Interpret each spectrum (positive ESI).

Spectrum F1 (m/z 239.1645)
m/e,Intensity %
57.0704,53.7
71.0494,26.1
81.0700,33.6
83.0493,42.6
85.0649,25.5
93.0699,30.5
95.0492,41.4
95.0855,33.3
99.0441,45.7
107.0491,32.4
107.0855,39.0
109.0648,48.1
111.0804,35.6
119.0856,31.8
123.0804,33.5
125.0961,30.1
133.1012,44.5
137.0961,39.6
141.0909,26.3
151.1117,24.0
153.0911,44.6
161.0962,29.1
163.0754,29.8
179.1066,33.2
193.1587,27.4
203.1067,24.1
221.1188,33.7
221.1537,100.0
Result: Composition C14H23O3+; not identified further. It comes off at 2.6 min.
Peak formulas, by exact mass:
  57.0704: C4H9+
  71.0494: C4H7O+
  81.0700: C6H9+
  83.0493: C5H7O+
  85.0649: C5H9O+
  93.0699: C7H9+
  95.0492: C6H7O+
  95.0855: C7H11+
  99.0441: C5H7O2+
  107.0491: C7H7O+
  107.0855: C8H11+
  109.0648: C7H9O+
  111.0804: C7H11O+
  119.0856: C9H11+
  137.0961: C9H13O+
  141.0909: C8H13O2+ loss of C6H10O
  151.1117: C10H15O+ loss of C4H8O2
  153.0911: C9H13O2+ loss of C5H10O
  161.0962: C11H13O+ loss of C3H10O2
  179.1066: C11H15O2+ loss of C3H8O
  193.1587: C13H21O+ loss of CH2O2
  221.1537: C14H21O2+ loss of H2O

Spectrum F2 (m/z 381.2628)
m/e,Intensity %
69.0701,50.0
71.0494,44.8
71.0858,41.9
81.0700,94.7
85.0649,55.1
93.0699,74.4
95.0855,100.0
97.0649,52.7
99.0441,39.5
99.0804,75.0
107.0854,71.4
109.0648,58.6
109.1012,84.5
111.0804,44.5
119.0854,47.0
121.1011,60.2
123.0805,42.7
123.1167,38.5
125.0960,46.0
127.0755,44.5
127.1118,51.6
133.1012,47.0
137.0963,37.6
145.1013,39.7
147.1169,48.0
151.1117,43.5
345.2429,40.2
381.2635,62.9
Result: Composition C22H37O5+; not identified further. It comes off at 4.1 min.
Peak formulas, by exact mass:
  69.0701: C5H9+
  71.0494: C4H7O+
  71.0858: C5H11+
  81.0700: C6H9+
  85.0649: C5H9O+
  93.0699: C7H9+
  95.0855: C7H11+
  97.0649: C6H9O+
  99.0441: C5H7O2+
  99.0804: C6H11O+
  107.0854: C8H11+
  109.0648: C7H9O+
  109.1012: C8H13+
  111.0804: C7H11O+
  119.0854: C9H11+
  123.1167: C9H15+
  127.0755: C7H11O2+
  127.1118: C8H15O+
  137.0963: C9H13O+
  145.1013: C11H13+
  147.1169: C11H15+
  151.1117: C10H15O+
  345.2429: C22H33O3+ loss of 2 H2O
  381.2635: precursor

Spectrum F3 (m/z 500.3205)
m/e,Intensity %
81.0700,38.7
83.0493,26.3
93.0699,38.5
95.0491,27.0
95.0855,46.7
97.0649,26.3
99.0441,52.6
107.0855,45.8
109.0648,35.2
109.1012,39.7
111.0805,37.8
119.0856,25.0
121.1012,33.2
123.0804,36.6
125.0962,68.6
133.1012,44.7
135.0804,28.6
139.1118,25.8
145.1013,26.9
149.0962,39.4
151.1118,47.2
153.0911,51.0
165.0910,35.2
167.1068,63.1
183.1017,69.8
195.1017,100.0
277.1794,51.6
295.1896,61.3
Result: C26H46NO8+; most likely C26H42O8 as [M+NH4]+. No structure assigned. It comes off at 3.6 min.
Peak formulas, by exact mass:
  81.0700: C6H9+
  83.0493: C5H7O+
  93.0699: C7H9+
  95.0491: C6H7O+
  95.0855: C7H11+
  97.0649: C6H9O+
  99.0441: C5H7O2+
  107.0855: C8H11+
  109.0648: C7H9O+
  109.1012: C8H13+
  111.0805: C7H11O+
  119.0856: C9H11+
  139.1118: C9H15O+
  145.1013: C11H13+
  149.0962: C10H13O+
  151.1118: C10H15O+
  153.0911: C9H13O2+
  165.0910: C10H13O2+
  167.1068: C10H15O2+
  183.1017: C10H15O3+
  195.1017: C11H15O3+
  277.1794: C17H25O3+
  295.1896: C17H27O4+

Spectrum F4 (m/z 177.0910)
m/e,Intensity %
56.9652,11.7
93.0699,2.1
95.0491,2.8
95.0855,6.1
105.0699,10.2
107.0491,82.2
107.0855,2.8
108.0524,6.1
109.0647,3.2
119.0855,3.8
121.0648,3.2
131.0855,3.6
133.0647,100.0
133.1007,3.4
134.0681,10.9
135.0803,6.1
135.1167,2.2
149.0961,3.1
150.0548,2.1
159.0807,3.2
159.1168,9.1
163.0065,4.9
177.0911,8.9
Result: Composition C11H13O2+; not identified further. It comes off at 2.6 min.
Peak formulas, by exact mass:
  95.0855: C7H11+ loss of C4H2O2
  105.0699: C8H9+ loss of C3H4O2
  107.0491: C7H7O+ loss of C4H6O
  133.0647: C9H9O+ loss of C2H4O
  177.0911: precursor

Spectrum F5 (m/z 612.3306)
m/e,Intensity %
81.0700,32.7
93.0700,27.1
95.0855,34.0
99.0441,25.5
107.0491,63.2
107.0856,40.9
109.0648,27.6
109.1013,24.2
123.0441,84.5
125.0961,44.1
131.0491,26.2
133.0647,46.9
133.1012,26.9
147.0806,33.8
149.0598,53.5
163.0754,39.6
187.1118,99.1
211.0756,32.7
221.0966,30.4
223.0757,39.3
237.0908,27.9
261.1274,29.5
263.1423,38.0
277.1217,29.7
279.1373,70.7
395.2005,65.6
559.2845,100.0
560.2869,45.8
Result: C38H46NO6+; most likely C38H42O6 as [M+NH4]+. No structure assigned. It comes off at 4.0 min.
Peak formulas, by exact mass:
  81.0700: C6H9+
  93.0700: C7H9+
  95.0855: C7H11+
  99.0441: C5H7O2+
  107.0491: C7H7O+
  107.0856: C8H11+
  109.0648: C7H9O+
  109.1013: C8H13+
  123.0441: C7H7O2+
  131.0491: C9H7O+
  133.0647: C9H9O+
  147.0806: C10H11O+
  149.0598: C9H9O2+
  163.0754: C10H11O2+
  187.1118: C13H15O+
  211.0756: C14H11O2+
  221.0966: C16H13O+
  223.0757: C15H11O2+
  237.0908: C16H13O2+
  261.1274: C19H17O+
  263.1423: C19H19O+
  277.1217: C19H17O2+
  279.1373: C19H19O2+
  395.2005: C28H27O2+
  559.2845: C38H39O4+ loss of 2 H2O + NH3

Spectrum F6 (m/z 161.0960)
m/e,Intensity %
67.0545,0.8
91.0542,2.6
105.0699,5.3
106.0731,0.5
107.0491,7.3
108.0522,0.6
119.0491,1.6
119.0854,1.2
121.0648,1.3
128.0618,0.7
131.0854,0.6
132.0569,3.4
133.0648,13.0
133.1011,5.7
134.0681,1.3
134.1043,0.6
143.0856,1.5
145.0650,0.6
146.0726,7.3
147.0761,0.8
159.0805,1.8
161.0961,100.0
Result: Composition C11H13O+; not identified further. It comes off at 2.5 min.
Peak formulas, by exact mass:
  67.0545: C5H7+ loss of C6H6O
  91.0542: C7H7+ loss of C4H6O
  105.0699: C8H9+ loss of C3H4O
  107.0491: C7H7O+ loss of C4H6
  119.0491: C8H7O+ loss of C3H6
  119.0854: C9H11+ loss of C2H2O
  121.0648: C8H9O+ loss of C3H4
  131.0854: C10H11+ loss of CH2O
  132.0569: C9H8O+•
  133.0648: C9H9O+ loss of C2H4
  143.0856: C11H11+ loss of H2O
  145.0650: C10H9O+ loss of CH4
  146.0726: C10H10O+•
  161.0961: precursor

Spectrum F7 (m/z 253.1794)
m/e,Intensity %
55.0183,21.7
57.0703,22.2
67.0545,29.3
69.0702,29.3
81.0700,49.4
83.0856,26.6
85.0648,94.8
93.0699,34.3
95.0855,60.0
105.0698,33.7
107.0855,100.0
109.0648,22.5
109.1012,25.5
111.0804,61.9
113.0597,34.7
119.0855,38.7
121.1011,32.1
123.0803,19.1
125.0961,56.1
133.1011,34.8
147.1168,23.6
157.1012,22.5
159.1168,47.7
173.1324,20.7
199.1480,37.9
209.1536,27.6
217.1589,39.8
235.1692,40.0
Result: Composition C15H25O3+; not identified further. It comes off at 3.4 min.
Peak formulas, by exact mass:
  55.0183: C3H3O+
  57.0703: C4H9+
  67.0545: C5H7+
  69.0702: C5H9+
  81.0700: C6H9+
  83.0856: C6H11+
  85.0648: C5H9O+
  93.0699: C7H9+
  95.0855: C7H11+
  105.0698: C8H9+
  107.0855: C8H11+
  109.0648: C7H9O+
  109.1012: C8H13+
  111.0804: C7H11O+
  113.0597: C6H9O2+
  119.0855: C9H11+
  147.1168: C11H15+
  157.1012: C12H13+ loss of C3H12O3
  159.1168: C12H15+ loss of C3H10O3
  173.1324: C13H17+ loss of C2H8O3
  199.1480: C15H19+ loss of 3 H2O
  209.1536: C13H21O2+ loss of C2H4O
  217.1589: C15H21O+ loss of 2 H2O
  235.1692: C15H23O2+ loss of H2O

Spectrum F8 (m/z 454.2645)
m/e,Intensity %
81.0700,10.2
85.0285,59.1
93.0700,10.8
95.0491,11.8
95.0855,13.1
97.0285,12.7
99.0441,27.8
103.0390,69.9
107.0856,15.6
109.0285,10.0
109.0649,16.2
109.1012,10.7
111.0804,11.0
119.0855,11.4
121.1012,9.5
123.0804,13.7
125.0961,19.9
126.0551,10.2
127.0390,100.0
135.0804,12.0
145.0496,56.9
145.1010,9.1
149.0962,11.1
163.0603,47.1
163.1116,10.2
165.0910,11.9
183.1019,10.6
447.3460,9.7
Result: C20H40NO10+; most likely C20H36O10 as [M+NH4]+. No structure assigned. It comes off at 2.8 min.
Peak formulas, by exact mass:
  81.0700: C6H9+
  85.0285: C4H5O2+
  93.0700: C7H9+
  95.0491: C6H7O+
  95.0855: C7H11+
  97.0285: C5H5O2+
  99.0441: C5H7O2+
  103.0390: C4H7O3+
  107.0856: C8H11+
  109.0285: C6H5O2+
  109.0649: C7H9O+
  109.1012: C8H13+
  111.0804: C7H11O+
  119.0855: C9H11+
  127.0390: C6H7O3+
  145.0496: C6H9O4+
  145.1010: C11H13+
  149.0962: C10H13O+
  163.0603: C6H11O5+
  163.1116: C11H15O+
  165.0910: C10H13O2+
  183.1019: C10H15O3+

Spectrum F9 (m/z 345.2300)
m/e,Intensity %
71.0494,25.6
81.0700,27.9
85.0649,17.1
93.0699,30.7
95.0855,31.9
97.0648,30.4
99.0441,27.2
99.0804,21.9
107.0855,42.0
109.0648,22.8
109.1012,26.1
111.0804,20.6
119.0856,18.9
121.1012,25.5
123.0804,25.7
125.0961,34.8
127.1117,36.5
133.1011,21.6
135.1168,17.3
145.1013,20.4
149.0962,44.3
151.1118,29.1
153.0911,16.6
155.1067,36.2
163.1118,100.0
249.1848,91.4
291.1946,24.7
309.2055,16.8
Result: Composition C18H33O6+; not identified further. It comes off at 2.8 min.
Peak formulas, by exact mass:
  71.0494: C4H7O+
  81.0700: C6H9+
  85.0649: C5H9O+
  93.0699: C7H9+
  95.0855: C7H11+
  97.0648: C6H9O+
  99.0441: C5H7O2+
  99.0804: C6H11O+
  107.0855: C8H11+
  109.0648: C7H9O+
  109.1012: C8H13+
  111.0804: C7H11O+
  119.0856: C9H11+
  127.1117: C8H15O+
  135.1168: C10H15+
  145.1013: C11H13+
  149.0962: C10H13O+
  151.1118: C10H15O+
  153.0911: C9H13O2+
  155.1067: C9H15O2+
  163.1118: C11H15O+
  249.1848: C16H25O2+ loss of C2H8O4
  291.1946: C18H27O3+ loss of 3 H2O
  309.2055: C18H29O4+ loss of 2 H2O

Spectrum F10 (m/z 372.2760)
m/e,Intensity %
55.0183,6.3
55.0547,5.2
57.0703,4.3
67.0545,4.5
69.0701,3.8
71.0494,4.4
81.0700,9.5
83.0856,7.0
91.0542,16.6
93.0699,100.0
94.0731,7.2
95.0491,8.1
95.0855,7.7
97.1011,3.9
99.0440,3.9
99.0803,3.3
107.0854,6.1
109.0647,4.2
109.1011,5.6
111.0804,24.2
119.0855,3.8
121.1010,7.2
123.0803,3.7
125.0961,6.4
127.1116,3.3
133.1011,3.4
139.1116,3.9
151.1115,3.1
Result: Tentative composition C20H38NO5+. It comes off at 3.9 min.
Peak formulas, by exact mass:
  55.0183: C3H3O+
  55.0547: C4H7+
  57.0703: C4H9+
  67.0545: C5H7+
  71.0494: C4H7O+
  81.0700: C6H9+
  83.0856: C6H11+
  91.0542: C7H7+
  93.0699: C7H9+
  95.0491: C6H7O+
  95.0855: C7H11+
  107.0854: C8H11+
  109.0647: C7H9O+
  109.1011: C8H13+
  111.0804: C7H11O+

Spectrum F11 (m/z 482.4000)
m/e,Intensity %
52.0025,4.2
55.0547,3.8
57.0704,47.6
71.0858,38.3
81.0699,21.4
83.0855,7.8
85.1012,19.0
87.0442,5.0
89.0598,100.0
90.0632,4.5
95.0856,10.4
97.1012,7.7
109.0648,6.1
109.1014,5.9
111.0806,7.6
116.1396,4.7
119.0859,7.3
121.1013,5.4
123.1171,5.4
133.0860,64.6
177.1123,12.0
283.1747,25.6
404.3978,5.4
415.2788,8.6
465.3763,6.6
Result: Composition C32H52NO2+; not identified further. Another ion of the same compound would help confirm this. It comes off at 5.5 min.
Peak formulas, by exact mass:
  57.0704: C4H9+
  71.0858: C5H11+
  81.0699: C6H9+
  83.0855: C6H11+
  85.1012: C6H13+
  87.0442: C4H7O2+
  95.0856: C7H11+
  97.1012: C7H13+
  109.0648: C7H9O+
  109.1014: C8H13+
  111.0806: C7H11O+
  119.0859: C9H11+
  123.1171: C9H15+

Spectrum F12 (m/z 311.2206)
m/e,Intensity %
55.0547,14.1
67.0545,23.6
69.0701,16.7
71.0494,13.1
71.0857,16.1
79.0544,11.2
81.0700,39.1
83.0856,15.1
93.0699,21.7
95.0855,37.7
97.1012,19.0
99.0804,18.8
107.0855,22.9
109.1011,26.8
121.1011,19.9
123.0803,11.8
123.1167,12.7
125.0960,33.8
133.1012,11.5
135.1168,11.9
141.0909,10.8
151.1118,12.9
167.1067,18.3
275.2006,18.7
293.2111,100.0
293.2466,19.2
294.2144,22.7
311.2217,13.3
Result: Level 3: related to FA 18:2;O, with +O -H2 (+13.9793 Da). Ion C18H31O4+, neutral C18H30O4. The link is tentative. It comes off at 3.8 min.
Peak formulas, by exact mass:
  55.0547: C4H7+
  67.0545: C5H7+
  69.0701: C5H9+
  71.0494: C4H7O+
  71.0857: C5H11+
  79.0544: C6H7+
  81.0700: C6H9+
  83.0856: C6H11+
  93.0699: C7H9+
  95.0855: C7H11+
  97.1012: C7H13+
  99.0804: C6H11O+
  107.0855: C8H11+
  109.1011: C8H13+
  123.1167: C9H15+
  135.1168: C10H15+
  151.1118: C10H15O+
  167.1067: C10H15O2+
  275.2006: C18H27O2+ loss of 2 H2O
  293.2111: C18H29O3+ loss of H2O
  311.2217: precursor

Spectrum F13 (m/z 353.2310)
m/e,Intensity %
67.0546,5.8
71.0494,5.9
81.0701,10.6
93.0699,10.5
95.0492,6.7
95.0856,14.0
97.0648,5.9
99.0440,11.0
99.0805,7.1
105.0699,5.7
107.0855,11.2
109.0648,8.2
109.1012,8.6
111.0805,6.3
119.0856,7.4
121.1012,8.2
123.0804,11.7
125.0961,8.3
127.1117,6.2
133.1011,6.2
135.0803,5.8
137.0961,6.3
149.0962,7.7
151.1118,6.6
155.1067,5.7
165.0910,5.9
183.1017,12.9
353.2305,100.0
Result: Tentative composition C20H33O5+. It comes off at 3.1 min.
Peak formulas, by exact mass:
  67.0546: C5H7+
  71.0494: C4H7O+
  81.0701: C6H9+
  93.0699: C7H9+
  95.0492: C6H7O+
  95.0856: C7H11+
  97.0648: C6H9O+
  99.0440: C5H7O2+
  99.0805: C6H11O+
  105.0699: C8H9+
  107.0855: C8H11+
  109.0648: C7H9O+
  109.1012: C8H13+
  111.0805: C7H11O+
  119.0856: C9H11+
  127.1117: C8H15O+
  137.0961: C9H13O+
  149.0962: C10H13O+
  151.1118: C10H15O+
  155.1067: C9H15O2+
  165.0910: C10H13O2+
  183.1017: C10H15O3+
  353.2305: precursor

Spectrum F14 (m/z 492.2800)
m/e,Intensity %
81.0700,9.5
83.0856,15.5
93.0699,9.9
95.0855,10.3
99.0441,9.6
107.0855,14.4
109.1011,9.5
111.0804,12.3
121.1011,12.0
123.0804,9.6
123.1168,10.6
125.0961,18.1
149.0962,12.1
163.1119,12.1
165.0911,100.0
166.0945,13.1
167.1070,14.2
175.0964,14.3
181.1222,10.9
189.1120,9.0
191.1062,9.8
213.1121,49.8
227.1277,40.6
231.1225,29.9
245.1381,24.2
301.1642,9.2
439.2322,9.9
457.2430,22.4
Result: C23H42NO10+; most likely C23H38O10 as [M+NH4]+. No structure assigned. It comes off at 2.9 min.
Peak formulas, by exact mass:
  81.0700: C6H9+
  83.0856: C6H11+
  93.0699: C7H9+
  95.0855: C7H11+
  99.0441: C5H7O2+
  107.0855: C8H11+
  109.1011: C8H13+
  111.0804: C7H11O+
  123.1168: C9H15+
  149.0962: C10H13O+
  163.1119: C11H15O+
  165.0911: C10H13O2+
  167.1070: C10H15O2+
  175.0964: C8H15O4+
  181.1222: C11H17O2+
  189.1120: C9H17O4+
  191.1062: C12H15O2+
  213.1121: C11H17O4+
  227.1277: C12H19O4+
  231.1225: C11H19O5+
  245.1381: C12H21O5+
  301.1642: C15H25O6+
  439.2322: C23H35O8+ loss of 2 H2O + NH3
  457.2430: C23H37O9+ loss of H2O + NH3

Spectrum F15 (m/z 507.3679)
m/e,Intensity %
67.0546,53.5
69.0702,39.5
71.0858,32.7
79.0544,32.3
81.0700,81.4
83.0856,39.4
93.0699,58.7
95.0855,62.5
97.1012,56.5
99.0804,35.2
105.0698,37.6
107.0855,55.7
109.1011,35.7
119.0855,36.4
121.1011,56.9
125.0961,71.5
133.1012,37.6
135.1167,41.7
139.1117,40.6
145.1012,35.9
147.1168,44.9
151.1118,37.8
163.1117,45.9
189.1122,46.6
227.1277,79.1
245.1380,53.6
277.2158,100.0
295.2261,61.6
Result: Composition C30H51O6+; not identified further. It comes off at 2.9 min.
Peak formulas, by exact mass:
  67.0546: C5H7+
  69.0702: C5H9+
  71.0858: C5H11+
  79.0544: C6H7+
  81.0700: C6H9+
  83.0856: C6H11+
  93.0699: C7H9+
  95.0855: C7H11+
  97.1012: C7H13+
  99.0804: C6H11O+
  105.0698: C8H9+
  107.0855: C8H11+
  109.1011: C8H13+
  119.0855: C9H11+
  135.1167: C10H15+
  139.1117: C9H15O+
  145.1012: C11H13+
  147.1168: C11H15+
  151.1118: C10H15O+
  163.1117: C11H15O+
  189.1122: C9H17O4+
  227.1277: C12H19O4+
  245.1380: C12H21O5+
  277.2158: C18H29O2+
  295.2261: C18H31O3+

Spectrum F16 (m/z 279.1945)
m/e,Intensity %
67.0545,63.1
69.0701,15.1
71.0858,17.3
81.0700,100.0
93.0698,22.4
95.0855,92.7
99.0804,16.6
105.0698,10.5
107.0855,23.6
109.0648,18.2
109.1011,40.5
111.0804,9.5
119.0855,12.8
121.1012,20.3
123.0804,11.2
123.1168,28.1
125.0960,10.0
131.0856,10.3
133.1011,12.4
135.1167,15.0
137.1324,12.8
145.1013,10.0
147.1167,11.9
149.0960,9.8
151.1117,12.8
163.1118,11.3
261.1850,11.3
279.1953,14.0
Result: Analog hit: FA 17:2;O | [M+H-H2O]+ | delta +13.9793 | +O -H2. That gives C17H27O3+. Probably CH2 oxidized to a carbonyl; the site is not known. The link is tentative. It comes off at 3.3 min.
Peak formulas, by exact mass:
  67.0545: C5H7+
  69.0701: C5H9+
  71.0858: C5H11+
  81.0700: C6H9+
  93.0698: C7H9+
  95.0855: C7H11+
  99.0804: C6H11O+
  105.0698: C8H9+
  107.0855: C8H11+
  109.0648: C7H9O+
  109.1011: C8H13+
  111.0804: C7H11O+
  119.0855: C9H11+
  123.1168: C9H15+
  131.0856: C10H11+
  135.1167: C10H15+
  137.1324: C10H17+
  145.1013: C11H13+
  147.1167: C11H15+
  149.0960: C10H13O+
  151.1117: C10H15O+
  163.1118: C11H15O+
  279.1953: precursor

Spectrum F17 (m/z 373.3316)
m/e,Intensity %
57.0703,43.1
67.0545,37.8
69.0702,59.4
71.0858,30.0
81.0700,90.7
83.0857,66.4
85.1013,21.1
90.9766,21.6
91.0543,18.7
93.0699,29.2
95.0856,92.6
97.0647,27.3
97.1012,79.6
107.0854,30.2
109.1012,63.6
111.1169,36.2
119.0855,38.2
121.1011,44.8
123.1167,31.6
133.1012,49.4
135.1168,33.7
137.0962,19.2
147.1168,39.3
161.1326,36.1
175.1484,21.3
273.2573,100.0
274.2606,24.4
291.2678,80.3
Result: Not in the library, but it fragments like MG 24:1 offset by -68.0626 = -C5H8. Likely C22H44O4, observed as [M+H]+. Treat the relationship as a lead only. It comes off at 4.9 min.
Peak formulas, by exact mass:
  57.0703: C4H9+
  67.0545: C5H7+
  69.0702: C5H9+
  71.0858: C5H11+
  81.0700: C6H9+
  83.0857: C6H11+
  85.1013: C6H13+
  91.0543: C7H7+
  93.0699: C7H9+
  95.0856: C7H11+
  97.0647: C6H9O+
  97.1012: C7H13+
  107.0854: C8H11+
  109.1012: C8H13+
  111.1169: C8H15+
  119.0855: C9H11+
  123.1167: C9H15+
  135.1168: C10H15+
  147.1168: C11H15+
  161.1326: C12H17+
  175.1484: C13H19+

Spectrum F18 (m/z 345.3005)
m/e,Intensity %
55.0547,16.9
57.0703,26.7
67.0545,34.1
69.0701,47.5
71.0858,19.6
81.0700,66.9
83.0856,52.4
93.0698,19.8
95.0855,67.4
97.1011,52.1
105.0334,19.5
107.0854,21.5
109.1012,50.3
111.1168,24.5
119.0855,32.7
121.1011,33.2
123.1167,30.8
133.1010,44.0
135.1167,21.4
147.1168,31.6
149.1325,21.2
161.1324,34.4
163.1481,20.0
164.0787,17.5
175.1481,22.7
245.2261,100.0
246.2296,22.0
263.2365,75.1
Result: C20H41O4+; most likely C20H40O4 as [M+H]+. No structure assigned. Class: Fatty Acyls. It comes off at 4.5 min.
Peak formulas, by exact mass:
  55.0547: C4H7+
  57.0703: C4H9+
  67.0545: C5H7+
  69.0701: C5H9+
  71.0858: C5H11+
  81.0700: C6H9+
  83.0856: C6H11+
  93.0698: C7H9+
  95.0855: C7H11+
  97.1011: C7H13+
  107.0854: C8H11+
  109.1012: C8H13+
  111.1168: C8H15+
  119.0855: C9H11+
  123.1167: C9H15+
  135.1167: C10H15+
  147.1168: C11H15+
  149.1325: C11H17+
  161.1324: C12H17+
  163.1481: C12H19+
  175.1481: C13H19+
  245.2261: C18H29+
  263.2365: C18H31O+ loss of C2H10O3
Ranked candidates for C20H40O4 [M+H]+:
  9% ethyl 10,18-dihydroxyoctadecanoate, CCOC(=O)CCCCCCCCC(O)CCCCCCCCO
  7% ethyl 9,18-dihydroxyoctadecanoate, CCOC(=O)CCCCCCCC(O)CCCCCCCCCO
  84% not listed

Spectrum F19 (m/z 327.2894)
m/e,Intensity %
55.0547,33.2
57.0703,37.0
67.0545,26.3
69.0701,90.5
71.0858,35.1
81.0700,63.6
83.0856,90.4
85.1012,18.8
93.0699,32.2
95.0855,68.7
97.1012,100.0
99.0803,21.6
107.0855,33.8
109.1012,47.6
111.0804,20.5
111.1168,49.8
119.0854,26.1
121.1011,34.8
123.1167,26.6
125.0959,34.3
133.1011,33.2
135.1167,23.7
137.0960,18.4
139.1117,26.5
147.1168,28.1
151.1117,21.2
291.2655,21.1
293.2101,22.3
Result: Level 3: related to FA 18:2;O, with +C2H6 (+30.0470 Da). Ion C20H39O3+, neutral C20H38O3. The formula is firmer than the structure. It comes off at 3.9 min.
Peak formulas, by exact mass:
  55.0547: C4H7+
  57.0703: C4H9+
  67.0545: C5H7+
  69.0701: C5H9+
  71.0858: C5H11+
  81.0700: C6H9+
  83.0856: C6H11+
  85.1012: C6H13+
  93.0699: C7H9+
  95.0855: C7H11+
  97.1012: C7H13+
  99.0803: C6H11O+
  107.0855: C8H11+
  109.1012: C8H13+
  111.0804: C7H11O+
  111.1168: C8H15+
  119.0854: C9H11+
  123.1167: C9H15+
  135.1167: C10H15+
  139.1117: C9H15O+
  147.1168: C11H15+

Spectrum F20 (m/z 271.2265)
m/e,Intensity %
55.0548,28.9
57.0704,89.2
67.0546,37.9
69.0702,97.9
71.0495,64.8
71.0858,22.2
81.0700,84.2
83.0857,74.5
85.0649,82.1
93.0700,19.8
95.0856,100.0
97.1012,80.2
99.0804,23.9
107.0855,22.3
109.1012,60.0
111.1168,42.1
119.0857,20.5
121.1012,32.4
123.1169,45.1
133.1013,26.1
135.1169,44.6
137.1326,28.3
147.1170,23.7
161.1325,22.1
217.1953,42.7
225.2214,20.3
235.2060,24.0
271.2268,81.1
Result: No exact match. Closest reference: FA 16:1 ([M+H]+ 255.2319), shifted by +15.9949 (+O). So [M+H]+ of C16H30O3. Reads as an extra oxygen (hydroxylated or oxidized form). The scaffold is a hypothesis. It comes off at 4.1 min.
Peak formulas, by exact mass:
  55.0548: C4H7+
  57.0704: C4H9+
  67.0546: C5H7+
  69.0702: C5H9+
  71.0495: C4H7O+
  71.0858: C5H11+
  81.0700: C6H9+
  83.0857: C6H11+
  85.0649: C5H9O+
  93.0700: C7H9+
  95.0856: C7H11+
  97.1012: C7H13+
  99.0804: C6H11O+
  107.0855: C8H11+
  109.1012: C8H13+
  111.1168: C8H15+
  123.1169: C9H15+
  135.1169: C10H15+
  137.1326: C10H17+
  235.2060: C16H27O+ loss of 2 H2O
  271.2268: precursor

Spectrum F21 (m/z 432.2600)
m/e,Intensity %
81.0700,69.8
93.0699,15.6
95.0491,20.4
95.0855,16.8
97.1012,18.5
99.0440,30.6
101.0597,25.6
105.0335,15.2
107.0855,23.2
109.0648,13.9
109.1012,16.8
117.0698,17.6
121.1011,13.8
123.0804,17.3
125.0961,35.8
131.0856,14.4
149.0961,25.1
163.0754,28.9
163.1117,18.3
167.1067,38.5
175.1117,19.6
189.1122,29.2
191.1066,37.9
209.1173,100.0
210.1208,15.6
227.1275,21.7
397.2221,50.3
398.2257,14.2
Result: C21H38NO8+; most likely C21H34O8 as [M+NH4]+. No structure assigned. It comes off at 2.9 min.
Peak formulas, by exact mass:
  81.0700: C6H9+
  93.0699: C7H9+
  95.0491: C6H7O+
  95.0855: C7H11+
  97.1012: C7H13+
  99.0440: C5H7O2+
  101.0597: C5H9O2+
  105.0335: C7H5O+
  107.0855: C8H11+
  109.0648: C7H9O+
  109.1012: C8H13+
  117.0698: C9H9+
  131.0856: C10H11+
  149.0961: C10H13O+
  163.0754: C10H11O2+
  163.1117: C11H15O+
  167.1067: C10H15O2+
  175.1117: C12H15O+
  189.1122: C9H17O4+
  191.1066: C12H15O2+
  209.1173: C12H17O3+
  227.1275: C12H19O4+
  397.2221: C21H33O7+ loss of H2O + NH3

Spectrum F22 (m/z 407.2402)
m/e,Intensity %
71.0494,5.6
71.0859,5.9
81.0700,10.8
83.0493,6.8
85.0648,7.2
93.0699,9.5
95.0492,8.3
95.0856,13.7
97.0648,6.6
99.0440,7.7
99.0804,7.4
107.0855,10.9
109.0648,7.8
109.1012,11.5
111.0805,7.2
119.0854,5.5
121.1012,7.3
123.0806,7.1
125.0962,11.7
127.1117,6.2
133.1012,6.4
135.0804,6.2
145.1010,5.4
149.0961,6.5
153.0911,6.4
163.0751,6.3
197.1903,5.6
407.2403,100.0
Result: Tentative composition C21H36NaO6+. Another ion of the same compound would help confirm this. It comes off at 3.7 min.
Peak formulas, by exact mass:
  71.0494: C4H7O+
  71.0859: C5H11+
  81.0700: C6H9+
  83.0493: C5H7O+
  85.0648: C5H9O+
  93.0699: C7H9+
  95.0492: C6H7O+
  95.0856: C7H11+
  97.0648: C6H9O+
  99.0440: C5H7O2+
  99.0804: C6H11O+
  107.0855: C8H11+
  109.0648: C7H9O+
  109.1012: C8H13+
  111.0805: C7H11O+
  119.0854: C9H11+
  127.1117: C8H15O+
  145.1010: C11H13+
  149.0961: C10H13O+
  153.0911: C9H13O2+
  163.0751: C10H11O2+
  197.1903: C13H25O+
  407.2403: precursor

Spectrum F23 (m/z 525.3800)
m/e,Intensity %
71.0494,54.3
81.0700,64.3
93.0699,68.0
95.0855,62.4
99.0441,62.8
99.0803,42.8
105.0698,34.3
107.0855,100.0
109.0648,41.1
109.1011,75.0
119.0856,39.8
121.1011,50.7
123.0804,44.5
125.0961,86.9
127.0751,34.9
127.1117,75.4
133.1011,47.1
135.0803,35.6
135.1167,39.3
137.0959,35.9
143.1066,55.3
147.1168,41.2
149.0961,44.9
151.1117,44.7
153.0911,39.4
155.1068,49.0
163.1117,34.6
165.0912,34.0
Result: C30H53O7+; most likely C30H52O7 as [M+H]+. No structure assigned. Class: Prenol lipids. It comes off at 4.0 min.
Peak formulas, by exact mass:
  71.0494: C4H7O+
  81.0700: C6H9+
  93.0699: C7H9+
  95.0855: C7H11+
  99.0441: C5H7O2+
  99.0803: C6H11O+
  105.0698: C8H9+
  107.0855: C8H11+
  109.0648: C7H9O+
  109.1011: C8H13+
  119.0856: C9H11+
  127.0751: C7H11O2+
  127.1117: C8H15O+
  135.1167: C10H15+
  137.0959: C9H13O+
  143.1066: C8H15O2+
  147.1168: C11H15+
  149.0961: C10H13O+
  151.1117: C10H15O+
  153.0911: C9H13O2+
  155.1068: C9H15O2+
  163.1117: C11H15O+
  165.0912: C10H13O2+

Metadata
Sample origin: Homo sapiens
Instrument: Q Exactive
This injection: time: day 7; material: oral cavity swab; extract: ethanol-water (9:1); method: C18 reverse phase, positive ESI, Q Exactive
Accession: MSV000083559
